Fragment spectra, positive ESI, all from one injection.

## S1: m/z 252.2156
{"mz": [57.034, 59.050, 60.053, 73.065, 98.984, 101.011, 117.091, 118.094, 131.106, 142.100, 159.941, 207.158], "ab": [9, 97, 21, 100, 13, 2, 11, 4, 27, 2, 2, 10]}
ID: Ion C12H30NO4+, likely [M+NH4]+ of C12H26O4; structure open. Likely class: Organooxygen compounds. Retention 10.5 min.
Annotated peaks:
m/z 57.034 C3H5O+
m/z 59.050 C3H7O+
m/z 73.065 C4H9O+
m/z 117.091 C6H13O2+
m/z 131.106 C7H15O2+
m/z 207.158 C10H23O4+ (loss of C2H7N)

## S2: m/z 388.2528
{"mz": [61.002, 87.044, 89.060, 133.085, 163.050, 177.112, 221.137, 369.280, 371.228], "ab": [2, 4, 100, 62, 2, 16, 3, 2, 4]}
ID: Best structure, with high confidence: Octaethylene glycol, OCCOCCOCCOCCOCCOCCOCCOCCO (C16H34O9, [M+NH4]+). Likely class: Organooxygen compounds. Retention 9.4 min.
Annotated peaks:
m/z 89.060 C4H9O2+ (*CCOCCO)
m/z 133.085 C6H13O3+ (*CCOCCOCCO)
m/z 177.112 C8H17O4+ (*CCOCCOCCOCCO)
Ranked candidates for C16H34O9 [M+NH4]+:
91% Octaethylene glycol, OCCOCCOCCOCCOCCOCCOCCOCCO
9% none of these

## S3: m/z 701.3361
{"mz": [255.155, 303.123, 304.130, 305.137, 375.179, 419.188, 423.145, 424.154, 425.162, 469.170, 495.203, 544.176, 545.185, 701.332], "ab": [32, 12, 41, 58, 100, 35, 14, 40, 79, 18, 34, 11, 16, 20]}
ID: Unknown. Retention 16.5 min.

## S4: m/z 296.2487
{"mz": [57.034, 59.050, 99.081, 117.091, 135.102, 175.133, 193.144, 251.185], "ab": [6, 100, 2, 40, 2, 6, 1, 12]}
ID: Unassigned. Retention 10.8 min.

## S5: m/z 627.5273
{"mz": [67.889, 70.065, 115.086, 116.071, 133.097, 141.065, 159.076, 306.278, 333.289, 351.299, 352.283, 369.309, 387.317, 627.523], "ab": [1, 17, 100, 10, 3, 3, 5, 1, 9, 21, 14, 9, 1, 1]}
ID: Ion C36H71N2O6+, likely [M+H]+ of C36H70N2O6; structure open. Likely class: Carboxylic acids and derivatives. Retention 16.2 min.
Annotated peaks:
m/z 70.065 C4H8N+
m/z 115.086 C5H11N2O+
m/z 116.071 C5H10NO2+
m/z 159.076 C6H11N2O3+
m/z 333.289 C21H37N2O+
m/z 351.299 C21H39N2O2+
m/z 352.283 C21H38NO3+
m/z 627.523 C36H71N2O6+ (precursor)

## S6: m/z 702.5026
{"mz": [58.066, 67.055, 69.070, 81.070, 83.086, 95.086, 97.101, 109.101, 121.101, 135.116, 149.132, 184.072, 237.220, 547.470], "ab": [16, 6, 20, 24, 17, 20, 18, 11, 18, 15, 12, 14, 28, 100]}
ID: Ion C38H73NO8P+, likely [M+H]+ of C38H72NO8P; structure open. Likely class: Glycerophospholipids. Retention 16.9 min.
Annotated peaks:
m/z 58.066 C3H8N+
m/z 67.055 C5H7+
m/z 69.070 C5H9+
m/z 81.070 C6H9+
m/z 83.086 C6H11+
m/z 95.086 C7H11+
m/z 97.101 C7H13+
m/z 109.101 C8H13+
m/z 121.101 C9H13+
m/z 135.116 C10H15+
m/z 149.132 C11H17+
m/z 184.072 C5H15NO4P+
m/z 237.220 C16H29O+
m/z 547.470 C35H63O4+
Ranked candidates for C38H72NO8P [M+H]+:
48% CCCCCCC=CCCCCCCCC(=O)OCC(COP(=O)(O)OCCNC)OC(=O)CCCCCCCC=CCCCCCC
52% none of these

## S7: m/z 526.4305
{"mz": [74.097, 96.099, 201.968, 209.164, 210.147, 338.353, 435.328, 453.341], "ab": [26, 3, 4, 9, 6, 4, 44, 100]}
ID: No annotation. Retention 10.5 min.

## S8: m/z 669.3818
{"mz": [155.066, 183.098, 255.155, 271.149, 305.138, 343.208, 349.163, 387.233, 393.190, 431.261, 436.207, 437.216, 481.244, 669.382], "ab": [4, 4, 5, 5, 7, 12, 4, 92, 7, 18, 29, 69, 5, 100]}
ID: No annotation. Retention 15.7 min.

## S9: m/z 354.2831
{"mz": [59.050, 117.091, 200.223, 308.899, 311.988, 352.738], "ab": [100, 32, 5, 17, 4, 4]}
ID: Ion C17H40NO6+, likely [M+NH4]+ of C17H36O6; structure open. Likely class: Organooxygen compounds. Retention 12.1 min.
Annotated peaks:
m/z 59.050 C3H7O+
m/z 117.091 C6H13O2+
Ranked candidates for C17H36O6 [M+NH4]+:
46% CCOCC(C)OCC(C)OCC(C)OCC(C)OCC(C)O
29% CCOC(C)COC(C)COC(C)COC(C)COC(C)CO
25% none of these

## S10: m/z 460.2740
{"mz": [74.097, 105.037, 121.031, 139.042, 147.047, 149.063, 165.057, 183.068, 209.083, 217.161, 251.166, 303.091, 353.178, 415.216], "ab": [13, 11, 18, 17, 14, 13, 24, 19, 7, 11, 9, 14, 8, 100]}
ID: Not annotated. Retention 14.2 min.

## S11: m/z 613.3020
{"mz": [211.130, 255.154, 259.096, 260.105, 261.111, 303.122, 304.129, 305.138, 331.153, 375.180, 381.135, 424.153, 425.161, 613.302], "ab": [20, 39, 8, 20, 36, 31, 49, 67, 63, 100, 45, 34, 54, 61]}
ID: Not annotated. Retention 14.6 min.

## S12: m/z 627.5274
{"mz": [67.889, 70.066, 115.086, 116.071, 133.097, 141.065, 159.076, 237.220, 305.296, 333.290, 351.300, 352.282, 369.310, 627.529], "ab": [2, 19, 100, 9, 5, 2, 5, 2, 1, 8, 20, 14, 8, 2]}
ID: Ion C36H71N2O6+, likely [M+H]+ of C36H70N2O6; structure open. Likely class: Carboxylic acids and derivatives. Retention 15.8 min.
Annotated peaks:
m/z 70.066 C4H8N+
m/z 115.086 C5H11N2O+
m/z 116.071 C5H10NO2+
m/z 133.097 C5H13N2O2+
m/z 159.076 C6H11N2O3+
m/z 333.290 C21H37N2O+
m/z 351.300 C21H39N2O2+
m/z 369.310 C21H41N2O3+
m/z 627.529 C36H71N2O6+ (precursor)

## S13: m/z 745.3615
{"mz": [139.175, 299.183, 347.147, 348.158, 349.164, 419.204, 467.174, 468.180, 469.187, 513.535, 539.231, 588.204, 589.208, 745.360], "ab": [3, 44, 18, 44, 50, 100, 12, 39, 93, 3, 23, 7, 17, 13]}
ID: Not annotated. Retention 16.5 min.

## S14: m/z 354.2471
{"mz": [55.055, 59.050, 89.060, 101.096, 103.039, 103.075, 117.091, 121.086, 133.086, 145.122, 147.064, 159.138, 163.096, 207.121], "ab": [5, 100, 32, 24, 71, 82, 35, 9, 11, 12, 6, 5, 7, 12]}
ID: Ion C16H36NO7+, likely [M+NH4]+ of C16H32O7; structure open. Retention 12.6 min.
Annotated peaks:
m/z 55.055 C4H7+
m/z 59.050 C3H7O+
m/z 89.060 C4H9O2+
m/z 101.096 C6H13O+
m/z 103.039 C4H7O3+
m/z 103.075 C5H11O2+
m/z 117.091 C6H13O2+
m/z 121.086 C5H13O3+
m/z 133.086 C6H13O3+
m/z 145.122 C8H17O2+
m/z 147.064 C6H11O4+
m/z 159.138 C9H19O2+
m/z 163.096 C7H15O4+

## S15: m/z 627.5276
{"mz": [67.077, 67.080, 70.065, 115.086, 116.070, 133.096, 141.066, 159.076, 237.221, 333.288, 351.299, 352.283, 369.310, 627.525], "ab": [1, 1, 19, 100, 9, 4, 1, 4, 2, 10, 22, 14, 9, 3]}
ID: Ion C36H71N2O6+, likely [M+H]+ of C36H70N2O6; structure open. Likely class: Carboxylic acids and derivatives. Retention 16.5 min.
Annotated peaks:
m/z 70.065 C4H8N+
m/z 115.086 C5H11N2O+
m/z 116.070 C5H10NO2+
m/z 133.096 C5H13N2O2+
m/z 333.288 C21H37N2O+
m/z 351.299 C21H39N2O2+
m/z 352.283 C21H38NO3+
m/z 369.310 C21H41N2O3+
m/z 627.525 C36H71N2O6+ (precursor)

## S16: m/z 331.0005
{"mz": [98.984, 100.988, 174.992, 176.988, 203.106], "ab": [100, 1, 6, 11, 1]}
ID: Unknown. Retention 15.2 min.

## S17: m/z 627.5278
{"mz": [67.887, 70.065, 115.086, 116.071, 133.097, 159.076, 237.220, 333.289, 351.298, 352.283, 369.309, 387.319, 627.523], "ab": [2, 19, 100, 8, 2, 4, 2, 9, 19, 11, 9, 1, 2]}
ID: Ion C36H71N2O6+, likely [M+H]+ of C36H70N2O6; structure open. Likely class: Carboxylic acids and derivatives. Retention 16.0 min.
Annotated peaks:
m/z 70.065 C4H8N+
m/z 115.086 C5H11N2O+
m/z 116.071 C5H10NO2+
m/z 159.076 C6H11N2O3+
m/z 333.289 C21H37N2O+
m/z 352.283 C21H38NO3+
m/z 369.309 C21H41N2O3+
m/z 627.523 C36H71N2O6+ (precursor)

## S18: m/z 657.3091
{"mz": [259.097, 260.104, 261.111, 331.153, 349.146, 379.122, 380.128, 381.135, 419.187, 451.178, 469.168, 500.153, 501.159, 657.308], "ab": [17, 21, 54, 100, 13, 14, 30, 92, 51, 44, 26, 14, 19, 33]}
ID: Unknown. Retention 16.4 min.

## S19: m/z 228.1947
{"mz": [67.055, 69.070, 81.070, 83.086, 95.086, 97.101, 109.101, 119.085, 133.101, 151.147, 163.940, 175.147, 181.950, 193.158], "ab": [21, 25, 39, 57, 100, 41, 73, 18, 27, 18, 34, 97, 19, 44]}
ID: The ion is C13H26NO2+. Likely class: Fatty Acyls. Retention 15.4 min.
Annotated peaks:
m/z 67.055 C5H7+
m/z 69.070 C5H9+
m/z 81.070 C6H9+
m/z 83.086 C6H11+
m/z 95.086 C7H11+
m/z 97.101 C7H13+
m/z 109.101 C8H13+
m/z 119.085 C9H11+
m/z 133.101 C10H13+ (loss of C3H13NO2)
m/z 151.147 C11H19+ (loss of C2H7NO2)
m/z 175.147 C13H19+ (loss of 2 H2O + NH3)
m/z 193.158 C13H21O+ (loss of H2O + NH3)

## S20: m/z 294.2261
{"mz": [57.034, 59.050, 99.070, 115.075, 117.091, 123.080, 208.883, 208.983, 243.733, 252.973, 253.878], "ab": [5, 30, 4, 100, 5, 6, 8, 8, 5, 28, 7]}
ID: Ion C14H32NO5+, likely [M+NH4]+ of C14H28O5; structure open. Retention 10.7 min.
Annotated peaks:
m/z 57.034 C3H5O+
m/z 59.050 C3H7O+
m/z 115.075 C6H11O2+
m/z 117.091 C6H13O2+
m/z 123.080 C8H11O+

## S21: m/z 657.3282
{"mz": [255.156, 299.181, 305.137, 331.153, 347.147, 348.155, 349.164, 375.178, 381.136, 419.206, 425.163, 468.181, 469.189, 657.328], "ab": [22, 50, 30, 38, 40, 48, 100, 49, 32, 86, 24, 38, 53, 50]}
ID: No annotation. Retention 14.7 min.

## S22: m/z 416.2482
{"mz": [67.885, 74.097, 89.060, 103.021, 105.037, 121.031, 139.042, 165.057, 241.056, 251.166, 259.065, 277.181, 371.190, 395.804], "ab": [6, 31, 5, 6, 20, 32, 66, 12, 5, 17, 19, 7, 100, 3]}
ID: Unassigned. Retention 14.1 min.

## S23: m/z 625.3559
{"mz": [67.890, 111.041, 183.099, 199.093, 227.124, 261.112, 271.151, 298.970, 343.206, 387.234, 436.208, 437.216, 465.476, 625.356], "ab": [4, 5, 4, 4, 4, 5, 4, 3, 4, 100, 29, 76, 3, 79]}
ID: Not annotated. Retention 15.6 min.

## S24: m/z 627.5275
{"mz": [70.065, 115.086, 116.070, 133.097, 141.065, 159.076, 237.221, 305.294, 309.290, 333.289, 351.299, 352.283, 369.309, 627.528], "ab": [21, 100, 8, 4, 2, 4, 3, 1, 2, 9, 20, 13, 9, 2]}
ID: Ion C36H71N2O6+, likely [M+H]+ of C36H70N2O6; structure open. Likely class: Carboxylic acids and derivatives. Retention 16.7 min.
Annotated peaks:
m/z 70.065 C4H8N+
m/z 115.086 C5H11N2O+
m/z 116.070 C5H10NO2+
m/z 133.097 C5H13N2O2+
m/z 159.076 C6H11N2O3+
m/z 333.289 C21H37N2O+
m/z 351.299 C21H39N2O2+
m/z 352.283 C21H38NO3+
m/z 369.309 C21H41N2O3+
m/z 627.528 C36H71N2O6+ (precursor)

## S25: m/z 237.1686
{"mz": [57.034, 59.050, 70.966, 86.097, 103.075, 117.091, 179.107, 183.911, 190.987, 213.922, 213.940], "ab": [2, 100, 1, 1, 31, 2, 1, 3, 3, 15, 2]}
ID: Ion C11H25O5+, likely [M+H]+ of C11H24O5; structure open. Likely class: Organooxygen compounds. Retention 9.9 min.
Annotated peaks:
m/z 59.050 C3H7O+
m/z 103.075 C5H11O2+

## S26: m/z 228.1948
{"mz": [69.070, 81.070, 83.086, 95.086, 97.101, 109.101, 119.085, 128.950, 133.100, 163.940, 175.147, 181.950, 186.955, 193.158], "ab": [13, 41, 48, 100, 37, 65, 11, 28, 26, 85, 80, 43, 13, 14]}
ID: The ion is C13H26NO2+. Retention 15.2 min.
Annotated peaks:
m/z 69.070 C5H9+
m/z 81.070 C6H9+
m/z 83.086 C6H11+
m/z 95.086 C7H11+
m/z 97.101 C7H13+
m/z 109.101 C8H13+
m/z 119.085 C9H11+
m/z 133.100 C10H13+ (loss of C3H13NO2)
m/z 175.147 C13H19+ (loss of 2 H2O + NH3)
m/z 193.158 C13H21O+ (loss of H2O + NH3)

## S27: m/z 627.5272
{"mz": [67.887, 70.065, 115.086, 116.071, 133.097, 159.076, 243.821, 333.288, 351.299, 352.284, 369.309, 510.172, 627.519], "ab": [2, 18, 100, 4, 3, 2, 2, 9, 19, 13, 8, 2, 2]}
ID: Ion C36H71N2O6+, likely [M+H]+ of C36H70N2O6; structure open. Likely class: Carboxylic acids and derivatives. Retention 15.5 min.
Annotated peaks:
m/z 70.065 C4H8N+
m/z 115.086 C5H11N2O+
m/z 333.288 C21H37N2O+
m/z 351.299 C21H39N2O2+
m/z 352.284 C21H38NO3+

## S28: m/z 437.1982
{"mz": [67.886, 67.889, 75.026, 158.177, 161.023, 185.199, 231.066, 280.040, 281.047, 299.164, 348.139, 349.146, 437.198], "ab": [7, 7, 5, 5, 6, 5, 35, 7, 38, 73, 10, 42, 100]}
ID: No annotation. Retention 14.3 min.

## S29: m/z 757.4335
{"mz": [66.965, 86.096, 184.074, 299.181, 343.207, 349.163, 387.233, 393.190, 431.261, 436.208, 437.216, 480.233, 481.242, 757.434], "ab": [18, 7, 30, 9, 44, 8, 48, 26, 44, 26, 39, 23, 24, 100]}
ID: Unassigned. Retention 15.7 min.

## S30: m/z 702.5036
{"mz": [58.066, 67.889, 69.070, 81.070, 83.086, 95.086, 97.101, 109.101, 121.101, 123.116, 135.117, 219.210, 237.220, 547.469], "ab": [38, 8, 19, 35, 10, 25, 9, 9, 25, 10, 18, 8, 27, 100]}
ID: Ion C38H73NO8P+, likely [M+H]+ of C38H72NO8P; structure open. Likely class: Glycerophospholipids. Retention 16.7 min.
Annotated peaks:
m/z 58.066 C3H8N+
m/z 69.070 C5H9+
m/z 81.070 C6H9+
m/z 83.086 C6H11+
m/z 95.086 C7H11+
m/z 97.101 C7H13+
m/z 109.101 C8H13+
m/z 121.101 C9H13+
m/z 123.116 C9H15+
m/z 135.117 C10H15+
m/z 219.210 C16H27+
m/z 237.220 C16H29O+
m/z 547.469 C35H63O4+
Ranked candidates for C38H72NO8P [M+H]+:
48% CCCCCCC=CCCCCCCCC(=O)OCC(COP(=O)(O)OCCNC)OC(=O)CCCCCCCC=CCCCCCC
52% none of these

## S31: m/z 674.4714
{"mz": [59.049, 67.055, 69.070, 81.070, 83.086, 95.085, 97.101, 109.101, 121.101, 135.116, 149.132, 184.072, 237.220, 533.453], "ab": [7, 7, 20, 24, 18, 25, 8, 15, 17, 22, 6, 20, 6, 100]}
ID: The ion is C36H69NO8P+. Likely class: Glycerophospholipids. Retention 16.9 min.
Annotated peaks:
m/z 59.049 C3H7O+
m/z 67.055 C5H7+
m/z 69.070 C5H9+
m/z 81.070 C6H9+
m/z 83.086 C6H11+
m/z 95.085 C7H11+
m/z 97.101 C7H13+
m/z 109.101 C8H13+
m/z 121.101 C9H13+
m/z 135.116 C10H15+
m/z 149.132 C11H17+
m/z 184.072 C5H15NO4P+
m/z 533.453 C34H61O4+

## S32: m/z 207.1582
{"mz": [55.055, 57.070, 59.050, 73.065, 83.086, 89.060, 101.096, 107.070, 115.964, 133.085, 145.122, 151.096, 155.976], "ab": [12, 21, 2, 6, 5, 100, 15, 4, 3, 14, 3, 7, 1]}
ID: The ion is C10H23O4+. Likely class: Organooxygen compounds. Retention 11.7 min.
Annotated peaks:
m/z 55.055 C4H7+
m/z 57.070 C4H9+
m/z 73.065 C4H9O+
m/z 83.086 C6H11+
m/z 89.060 C4H9O2+
m/z 101.096 C6H13O+
m/z 133.085 C6H13O3+ (loss of C4H10O)
m/z 151.096 C6H15O4+ (loss of C4H8)

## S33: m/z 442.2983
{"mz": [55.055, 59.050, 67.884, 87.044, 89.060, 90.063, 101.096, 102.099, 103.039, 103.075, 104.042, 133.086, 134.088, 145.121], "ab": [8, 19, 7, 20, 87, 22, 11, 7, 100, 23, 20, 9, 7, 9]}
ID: Ion C20H44NO9+, likely [M+NH4]+ of C20H40O9; structure open. Likely class: Carboxylic acids and derivatives. Retention 13.2 min.
Annotated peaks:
m/z 55.055 C4H7+
m/z 59.050 C3H7O+
m/z 87.044 C4H7O2+
m/z 89.060 C4H9O2+
m/z 101.096 C6H13O+
m/z 103.039 C4H7O3+
m/z 103.075 C5H11O2+
m/z 133.086 C6H13O3+
m/z 145.121 C8H17O2+

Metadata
Source: Exiguobacterium oxidotolerans
MS platform: Q Exactive Plus
Preparation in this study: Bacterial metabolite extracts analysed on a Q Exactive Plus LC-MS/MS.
Setting: Wadden Sea isolate
Material: bacterial metabolite extract
Project: microbeMASST submission MPI Bremen
Accession: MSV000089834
